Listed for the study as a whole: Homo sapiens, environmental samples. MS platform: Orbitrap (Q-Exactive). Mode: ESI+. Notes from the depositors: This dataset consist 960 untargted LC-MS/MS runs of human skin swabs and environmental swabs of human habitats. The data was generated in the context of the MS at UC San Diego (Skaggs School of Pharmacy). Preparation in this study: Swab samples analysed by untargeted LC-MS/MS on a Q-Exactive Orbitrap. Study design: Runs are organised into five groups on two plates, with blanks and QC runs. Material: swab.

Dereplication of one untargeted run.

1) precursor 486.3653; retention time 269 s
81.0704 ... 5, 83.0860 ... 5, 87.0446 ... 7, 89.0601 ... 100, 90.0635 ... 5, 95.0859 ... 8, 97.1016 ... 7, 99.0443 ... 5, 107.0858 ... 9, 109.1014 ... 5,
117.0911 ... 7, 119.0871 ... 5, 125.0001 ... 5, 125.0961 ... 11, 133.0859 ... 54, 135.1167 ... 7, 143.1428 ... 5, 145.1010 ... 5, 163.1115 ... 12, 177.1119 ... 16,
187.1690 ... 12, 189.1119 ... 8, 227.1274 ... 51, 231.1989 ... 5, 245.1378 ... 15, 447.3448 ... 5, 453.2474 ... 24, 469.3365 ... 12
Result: C23H52NO9+; most likely C23H48O9 as [M+NH4]+. No structure assigned. Class: Organooxygen compounds. Confidence 0.95.
Ranked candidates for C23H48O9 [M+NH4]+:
26% CCCCCCCOCCOCCOCCOCCOCCOCCOCCOCCO
4% CCC(C)CCCOCCOCCOCCOCCOCCOCCOCCOCCO
70% none of these

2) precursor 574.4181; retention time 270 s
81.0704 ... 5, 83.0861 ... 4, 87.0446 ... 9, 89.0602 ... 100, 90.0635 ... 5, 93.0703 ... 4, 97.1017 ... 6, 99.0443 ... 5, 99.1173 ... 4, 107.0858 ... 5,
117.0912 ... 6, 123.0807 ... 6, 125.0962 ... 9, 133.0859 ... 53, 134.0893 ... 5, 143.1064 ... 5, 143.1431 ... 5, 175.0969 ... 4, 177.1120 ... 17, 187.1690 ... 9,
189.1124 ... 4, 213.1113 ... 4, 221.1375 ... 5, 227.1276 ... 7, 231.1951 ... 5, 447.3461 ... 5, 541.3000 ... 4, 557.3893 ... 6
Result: C27H60NO11+; most likely C27H56O11 as [M+NH4]+. No structure assigned. Class: Organooxygen compounds. Confidence 0.91.
Ranked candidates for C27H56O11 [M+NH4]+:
52% CCCCCCCOCCOCCOCCOCCOCCOCCOCCOCCOCCOCCO
48% none of these

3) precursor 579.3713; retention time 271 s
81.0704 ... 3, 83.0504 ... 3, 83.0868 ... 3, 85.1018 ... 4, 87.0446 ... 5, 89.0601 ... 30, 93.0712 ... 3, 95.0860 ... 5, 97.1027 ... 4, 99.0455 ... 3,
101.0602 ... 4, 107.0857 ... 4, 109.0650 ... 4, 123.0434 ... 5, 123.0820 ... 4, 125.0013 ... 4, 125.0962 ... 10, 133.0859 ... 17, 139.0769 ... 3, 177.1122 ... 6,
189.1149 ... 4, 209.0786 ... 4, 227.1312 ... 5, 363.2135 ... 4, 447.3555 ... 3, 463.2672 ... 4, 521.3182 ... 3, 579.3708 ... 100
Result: C27H56NaO11+; most likely C27H56O11 as [M+Na]+. No structure assigned. Class: Organooxygen compounds. This ion alone may not settle the call. Confidence 0.92.

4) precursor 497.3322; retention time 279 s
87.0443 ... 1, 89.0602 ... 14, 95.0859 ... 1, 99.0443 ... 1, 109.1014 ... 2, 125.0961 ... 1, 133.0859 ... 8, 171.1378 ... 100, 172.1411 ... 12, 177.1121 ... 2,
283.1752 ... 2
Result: Composition C24H49O10+; not identified further. Class: Fatty Acyls. Confidence 0.95.

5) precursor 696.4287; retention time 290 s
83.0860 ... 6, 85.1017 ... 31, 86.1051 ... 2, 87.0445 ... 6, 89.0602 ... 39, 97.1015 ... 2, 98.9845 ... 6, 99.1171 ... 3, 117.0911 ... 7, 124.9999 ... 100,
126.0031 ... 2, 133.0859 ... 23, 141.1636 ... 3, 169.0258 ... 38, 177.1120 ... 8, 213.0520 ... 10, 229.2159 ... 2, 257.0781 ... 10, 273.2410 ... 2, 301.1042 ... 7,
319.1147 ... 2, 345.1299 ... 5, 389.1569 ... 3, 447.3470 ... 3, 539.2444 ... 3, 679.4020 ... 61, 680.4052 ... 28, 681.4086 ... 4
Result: Best formula C35H63NO11 as [M+Na]+; not identified further.

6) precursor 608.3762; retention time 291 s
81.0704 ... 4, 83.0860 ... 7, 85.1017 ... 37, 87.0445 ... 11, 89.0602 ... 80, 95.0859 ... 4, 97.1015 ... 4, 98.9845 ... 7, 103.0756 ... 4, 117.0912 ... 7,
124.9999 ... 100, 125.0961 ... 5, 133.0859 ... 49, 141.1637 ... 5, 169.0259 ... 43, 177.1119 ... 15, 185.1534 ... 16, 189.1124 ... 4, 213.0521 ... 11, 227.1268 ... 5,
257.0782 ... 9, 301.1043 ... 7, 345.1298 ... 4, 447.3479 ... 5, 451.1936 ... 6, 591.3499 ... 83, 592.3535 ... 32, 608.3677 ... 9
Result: Main product ions: 591.3499 C26H56O12P+, 185.1534 C11H21O2+, 169.0259 C4H10O5P+, 124.9999 C2H6O4P+, 89.0602 C4H9O2+, 85.1017 C6H13+. C26H59NO12P+; most likely C26H55O12P as [M+NH4]+. No structure assigned. Class: Organic phosphoric acids and derivatives. Confidence 0.97.
Ranked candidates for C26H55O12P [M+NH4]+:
13% CCCCCCCCCCOCCOCCOCCOCCOCCOCCOCCOCCOP(=O)(O)O (in silico)
87% none of these

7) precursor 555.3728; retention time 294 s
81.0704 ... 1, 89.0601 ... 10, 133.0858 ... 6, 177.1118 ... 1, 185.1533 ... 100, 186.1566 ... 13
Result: Composition C27H55O11+; not identified further. Class: Fatty Acyls. Confidence 0.99.

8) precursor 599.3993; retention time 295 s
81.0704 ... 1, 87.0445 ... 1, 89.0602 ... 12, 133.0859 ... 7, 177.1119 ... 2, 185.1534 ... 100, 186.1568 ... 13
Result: Composition C29H59O12+; not identified further. This ion alone may not settle the call. Confidence 0.96.

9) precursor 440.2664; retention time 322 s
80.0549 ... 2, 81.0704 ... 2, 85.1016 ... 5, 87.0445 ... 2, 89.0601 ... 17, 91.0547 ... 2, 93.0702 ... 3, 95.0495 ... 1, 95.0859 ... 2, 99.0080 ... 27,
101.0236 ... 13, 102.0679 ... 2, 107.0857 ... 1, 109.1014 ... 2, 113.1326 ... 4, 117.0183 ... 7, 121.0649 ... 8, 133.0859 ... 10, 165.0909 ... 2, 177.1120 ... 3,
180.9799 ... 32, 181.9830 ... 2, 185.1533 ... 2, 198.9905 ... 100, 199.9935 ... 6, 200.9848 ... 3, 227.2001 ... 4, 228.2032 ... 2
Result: C20H42NO7S+; most likely C20H38O7S as [M+NH4]+. No structure assigned. Class: Fatty Acyls. Confidence 0.98.
Ranked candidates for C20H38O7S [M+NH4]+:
7% Docusate, CCCCC(CC)COC(=O)CC(C(=O)OCC(CC)CCCC)S(=O)(=O)O
3% 4-(5,8-diethyldodecan-6-yloxy)-4-oxo-3-sulfobutanoic acid, CCCCC(CC)CC(OC(=O)C(CC(=O)O)S(=O)(=O)O)C(CC)CCCC
3% CCCCCC(C)(C)OC(=O)CC(C(=O)OC(C)(C)CCCCC)S(=O)(=O)O
87% none of these

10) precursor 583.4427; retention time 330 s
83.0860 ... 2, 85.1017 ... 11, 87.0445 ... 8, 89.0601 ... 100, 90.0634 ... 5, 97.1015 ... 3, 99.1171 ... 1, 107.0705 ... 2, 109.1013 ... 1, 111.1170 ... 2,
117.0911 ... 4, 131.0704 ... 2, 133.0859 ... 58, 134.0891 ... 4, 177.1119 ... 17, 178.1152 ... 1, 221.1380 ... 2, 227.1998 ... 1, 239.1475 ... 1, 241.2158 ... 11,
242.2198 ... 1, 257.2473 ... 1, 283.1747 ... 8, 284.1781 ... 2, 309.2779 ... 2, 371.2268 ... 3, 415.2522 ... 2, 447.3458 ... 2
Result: Assigned ions: 241.2158 C15H29O2+, 89.0601 C4H9O2+, 87.0445 C4H7O2+, 85.1017 C6H13+. Polidocanol, CCCCCCCCCCCCOCCOCCOCCOCCOCCOCCOCCOCCOCCO or a close isomer (C30H62O10, [M+H]+). Class: Organooxygen compounds. Confidence 0.91.
Ranked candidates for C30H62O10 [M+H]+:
91% Polidocanol, CCCCCCCCCCCCOCCOCCOCCOCCOCCOCCOCCOCCOCCO
9% none of these

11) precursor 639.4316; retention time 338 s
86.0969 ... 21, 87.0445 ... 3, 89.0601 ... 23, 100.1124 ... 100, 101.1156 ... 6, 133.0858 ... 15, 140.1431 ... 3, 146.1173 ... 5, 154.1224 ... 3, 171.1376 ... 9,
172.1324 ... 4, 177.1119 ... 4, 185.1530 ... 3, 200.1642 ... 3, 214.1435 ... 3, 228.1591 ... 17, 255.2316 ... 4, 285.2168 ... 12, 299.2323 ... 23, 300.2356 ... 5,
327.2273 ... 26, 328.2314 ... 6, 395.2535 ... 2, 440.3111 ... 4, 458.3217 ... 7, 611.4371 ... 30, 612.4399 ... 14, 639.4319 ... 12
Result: Main product ions: 611.4371 C32H59N4O7+, 100.1124 C6H14N+. C33H59N4O8+; most likely C33H58N4O8 as [M+H]+. No structure assigned. Class: Peptidomimetics. Confidence 0.96.
Ranked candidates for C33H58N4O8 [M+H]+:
30% Sporidesmolide-I, CC(C)CC1N=C(O)C(C(C)C)N=C(O)C(C(C)C)OC(=O)C(CC(C)C)N(C)C(=O)C(C(C)C)N=C(O)C(C(C)C)OC1=O
15% CC(C)CC1NC(=O)C(C(C)C)NC(=O)CC(C)COC(=O)C(CC(C)C)N(C)C(=O)C(C(C)C)NC(=O)C(C(C)C)OC1=O
55% none of these

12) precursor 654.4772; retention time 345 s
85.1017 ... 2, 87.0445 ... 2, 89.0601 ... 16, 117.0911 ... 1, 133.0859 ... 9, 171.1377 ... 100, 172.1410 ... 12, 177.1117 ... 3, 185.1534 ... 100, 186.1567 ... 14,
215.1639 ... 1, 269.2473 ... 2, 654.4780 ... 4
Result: C33H68NO11+; most likely C33H64O11 as [M+NH4]+. No structure assigned. Class: Fatty Acyls. Confidence 0.93.
Ranked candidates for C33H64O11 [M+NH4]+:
48% CCCCCCCCC(=O)OCCOCCOCCOCCOCCOCCOCCOCCOC(=O)CCCCCCC
9% CCCCCCCCC(=O)OCCOCCOCCOCCOCCOCCOCCOCCOC(=O)C(CC)CCCC
43% none of these
